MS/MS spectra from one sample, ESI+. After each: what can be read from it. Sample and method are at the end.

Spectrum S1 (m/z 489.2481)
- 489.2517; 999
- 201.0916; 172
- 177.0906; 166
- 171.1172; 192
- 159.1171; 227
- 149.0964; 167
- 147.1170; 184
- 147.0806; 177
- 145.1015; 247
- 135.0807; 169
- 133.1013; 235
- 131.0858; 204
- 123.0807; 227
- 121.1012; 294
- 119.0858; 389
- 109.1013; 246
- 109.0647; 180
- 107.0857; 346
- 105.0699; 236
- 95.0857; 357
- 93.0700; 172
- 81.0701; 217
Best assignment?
Composition C27H37O8+; not identified further. Elutes at 589 s.
Peak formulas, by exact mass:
81.0701 C6H9+
93.0700 C7H9+
95.0857 C7H11+
105.0699 C8H9+
107.0857 C8H11+
109.0647 C7H9O+
109.1013 C8H13+
119.0858 C9H11+
121.1012 C9H13+
123.0807 C8H11O+
131.0858 C10H11+
133.1013 C10H13+
135.0807 C9H11O+
145.1015 C11H13+
147.0806 C10H11O+
147.1170 C11H15+
149.0964 C10H13O+
159.1171 C12H15+
171.1172 C13H15+
177.0906 C11H13O2+
201.0916 C13H13O2+
489.2517 C27H37O8+ (precursor)

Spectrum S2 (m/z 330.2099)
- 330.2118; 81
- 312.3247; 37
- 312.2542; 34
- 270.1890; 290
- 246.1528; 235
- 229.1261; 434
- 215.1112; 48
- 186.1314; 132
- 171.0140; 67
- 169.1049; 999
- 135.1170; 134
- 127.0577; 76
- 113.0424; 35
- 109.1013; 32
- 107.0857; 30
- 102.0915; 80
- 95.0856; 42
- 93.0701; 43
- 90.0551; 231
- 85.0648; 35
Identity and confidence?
Likely formula C17H31NO3S ([M+H]+, ion C17H32NO3S+). Elutes at 633 s.
Peak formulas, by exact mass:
90.0551 C3H8NO2+
93.0701 C7H9+
95.0856 C7H11+
102.0915 C5H12NO+
127.0577 C7H11S+
135.1170 C10H15+
169.1049 C10H17S+
186.1314 C10H20NS+
215.1112 C11H19O2S+
229.1261 C12H21O2S+
246.1528 C12H24NO2S+ (loss of C5H8O)
270.1890 C15H28NOS+ (loss of C2H4O2)
330.2118 C17H32NO3S+ (precursor)

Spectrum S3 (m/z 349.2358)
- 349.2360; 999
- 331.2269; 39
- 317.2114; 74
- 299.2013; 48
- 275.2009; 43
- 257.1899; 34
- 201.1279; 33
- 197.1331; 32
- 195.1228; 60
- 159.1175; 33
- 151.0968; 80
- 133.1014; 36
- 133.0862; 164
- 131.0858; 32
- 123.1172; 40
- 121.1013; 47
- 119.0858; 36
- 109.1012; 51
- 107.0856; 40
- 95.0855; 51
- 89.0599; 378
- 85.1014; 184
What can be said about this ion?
Likely formula C19H34O4 ([M+Na]+, ion C19H34NaO4+). Another ion of the same compound would help confirm this. Elutes at 639 s.
Peak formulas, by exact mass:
85.1014 C6H13+
95.0855 C7H11+
107.0856 C8H11+
109.1012 C8H13+
119.0858 C9H11+
121.1013 C9H13+
123.1172 C9H15+
131.0858 C10H11+
133.1014 C10H13+
151.0968 C6H15O4+
159.1175 C12H15+
257.1899 C18H25O+ (loss of CH9NaO3)
275.2009 C18H27O2+ (loss of CH7NaO2)
349.2360 C19H34NaO4+ (precursor)

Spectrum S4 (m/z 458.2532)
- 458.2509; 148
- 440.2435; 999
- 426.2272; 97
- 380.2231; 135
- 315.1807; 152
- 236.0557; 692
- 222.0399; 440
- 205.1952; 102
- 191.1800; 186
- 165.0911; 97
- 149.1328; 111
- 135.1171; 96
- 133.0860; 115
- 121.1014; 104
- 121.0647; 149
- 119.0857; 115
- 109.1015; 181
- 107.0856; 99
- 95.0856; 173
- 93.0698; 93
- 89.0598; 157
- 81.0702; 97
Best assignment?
Composition C26H36NO6+; not identified further. Elutes at 649 s.
Peak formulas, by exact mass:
81.0702 C6H9+
93.0698 C7H9+
95.0856 C7H11+
107.0856 C8H11+
109.1015 C8H13+
119.0857 C9H11+
121.0647 C8H9O+
121.1014 C9H13+
135.1171 C10H15+
149.1328 C11H17+
165.0911 C10H13O2+
191.1800 C14H23+
205.1952 C15H25+
222.0399 C10H8NO5+
236.0557 C11H10NO5+
315.1807 C16H27O6+
380.2231 C24H30NO3+ (loss of C2H6O3)
426.2272 C25H32NO5+ (loss of CH4O)
440.2435 C26H34NO5+ (loss of H2O)
458.2509 C26H36NO6+ (precursor)

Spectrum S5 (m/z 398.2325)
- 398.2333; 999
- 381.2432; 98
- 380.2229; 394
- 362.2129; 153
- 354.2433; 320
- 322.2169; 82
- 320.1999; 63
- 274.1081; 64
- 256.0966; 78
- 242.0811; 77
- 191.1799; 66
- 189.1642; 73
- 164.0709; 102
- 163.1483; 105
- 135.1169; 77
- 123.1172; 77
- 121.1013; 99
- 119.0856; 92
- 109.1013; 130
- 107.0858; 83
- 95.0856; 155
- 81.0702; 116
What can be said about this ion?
Composition C24H32NO4+; not identified further. Elutes at 655 s.
Peak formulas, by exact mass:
81.0702 C6H9+
95.0856 C7H11+
107.0858 C8H11+
109.1013 C8H13+
119.0856 C9H11+
121.1013 C9H13+
123.1172 C9H15+
135.1169 C10H15+
163.1483 C12H19+
164.0709 C9H10NO2+
189.1642 C14H21+
191.1799 C14H23+
242.0811 C14H12NO3+
256.0966 C15H14NO3+
274.1081 C15H16NO4+
320.1999 C19H28O4+•
322.2169 C22H28NO+ (loss of C2H4O3)
354.2433 C23H32NO2+ (loss of CO2)
362.2129 C24H28NO2+ (loss of 2 H2O)
380.2229 C24H30NO3+ (loss of H2O)
398.2333 C24H32NO4+ (precursor)

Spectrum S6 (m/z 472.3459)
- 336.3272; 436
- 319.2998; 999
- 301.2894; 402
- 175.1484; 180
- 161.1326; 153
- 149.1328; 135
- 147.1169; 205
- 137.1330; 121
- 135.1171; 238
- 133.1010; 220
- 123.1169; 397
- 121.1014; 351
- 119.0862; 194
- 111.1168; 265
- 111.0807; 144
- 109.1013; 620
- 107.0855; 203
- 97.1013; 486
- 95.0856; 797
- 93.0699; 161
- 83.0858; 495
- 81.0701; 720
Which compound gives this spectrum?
Likely formula C26H49NO4S ([M+H]+, ion C26H50NO4S+). Elutes at 670 s.
Peak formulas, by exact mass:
81.0701 C6H9+
83.0858 C6H11+
93.0699 C7H9+
95.0856 C7H11+
97.1013 C7H13+
107.0855 C8H11+
109.1013 C8H13+
111.0807 C7H11O+
111.1168 C8H15+
119.0862 C9H11+
121.1014 C9H13+
123.1169 C9H15+
133.1010 C10H13+
135.1171 C10H15+
137.1330 C10H17+
147.1169 C11H15+
149.1328 C11H17+
161.1326 C12H17+
175.1484 C13H19+
301.2894 C22H37+
319.2998 C22H39O+
336.3272 C22H42NO+

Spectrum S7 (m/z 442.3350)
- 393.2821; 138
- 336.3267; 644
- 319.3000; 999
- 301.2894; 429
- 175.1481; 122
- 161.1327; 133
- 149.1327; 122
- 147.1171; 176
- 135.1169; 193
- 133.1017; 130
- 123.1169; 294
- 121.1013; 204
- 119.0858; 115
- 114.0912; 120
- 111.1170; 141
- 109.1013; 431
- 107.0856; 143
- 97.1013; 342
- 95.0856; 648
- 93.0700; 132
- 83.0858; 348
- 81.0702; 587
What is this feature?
Best formula C25H47NO3S as [M+H]+; not identified further. Elutes at 689 s.
Peak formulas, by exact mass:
81.0702 C6H9+
83.0858 C6H11+
93.0700 C7H9+
95.0856 C7H11+
97.1013 C7H13+
107.0856 C8H11+
109.1013 C8H13+
111.1170 C8H15+
114.0912 C6H12NO+
119.0858 C9H11+
121.1013 C9H13+
123.1169 C9H15+
133.1017 C10H13+
135.1169 C10H15+
147.1171 C11H15+
149.1327 C11H17+
161.1327 C12H17+
175.1481 C13H19+
301.2894 C22H37+
319.3000 C22H39O+
336.3267 C22H42NO+
393.2821 C24H41O2S+ (loss of CH7NO)

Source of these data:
Source given for the study: environmental samples
Instrument: Q Exactive
Extract: solid phase extraction (PPL), methanol
Method: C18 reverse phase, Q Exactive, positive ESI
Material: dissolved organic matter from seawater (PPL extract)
Data set: Lab ETNP 2017 and 2018
